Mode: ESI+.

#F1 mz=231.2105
81.070: 148 C6H9+; 91.054: 134 C7H7+; 93.070: 206 C7H9+; 95.086: 149 C7H11+; 105.070: 177 C8H9+; 119.085: 138 C9H11+; 121.101: 109 C9H13+; 133.101: 220 C10H13+; 135.117: 112 C10H15+; 147.117: 233 C11H15+; 149.132: 137 C11H17+; 161.132: 211 C12H17+; 175.148: 130 C13H19+; 231.211: 999 precursor
Annotation: Composition C17H27+; not identified further. (p = 1.00). RT = 454 s

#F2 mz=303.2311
91.054: 99 C7H7+; 95.086: 89 C7H11+; 97.931: 81; 101.014: 71; 105.070: 120 C8H9+; 119.085: 131 C9H11+; 121.065: 107 C8H9O+; 131.086: 91 C10H11+; 145.101: 118 C11H13+; 147.117: 75 C11H15+; 261.784: 67; 303.231: 999 precursor
Annotation: Composition C20H31O2+; not identified further. (p = 1.00). RT = 457 s

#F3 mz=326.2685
60.045: 296 C2H6NO+; 69.070: 132 C5H9+; 81.070: 104 C6H9+; 83.085: 78 C6H11+; 95.085: 97 C7H11+; 97.101: 62 C7H13+; 109.101: 68 C8H13+; 114.128: 94 C7H16N+; 217.195: 114 C16H25+; 235.205: 97 C16H27O+; 252.232: 69 C16H30NO+; 284.258: 246 C17H34NO2+; 294.243: 83 C18H32NO2+; 326.269: 999 precursor
Annotation: Composition C19H36NO3+; not identified further. (p = 0.98). RT = 454 s

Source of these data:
Organism or sample type: Mus musculus
Instrument: Q Exactive
Preparation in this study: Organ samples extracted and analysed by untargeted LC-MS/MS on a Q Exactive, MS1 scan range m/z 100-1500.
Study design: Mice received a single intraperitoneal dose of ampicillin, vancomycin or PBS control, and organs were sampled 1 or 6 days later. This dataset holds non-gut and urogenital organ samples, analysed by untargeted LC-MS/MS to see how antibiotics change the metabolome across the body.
Sex: female
Material: heart
Title: ABX 3D Mouse Plates 22-28
Accession: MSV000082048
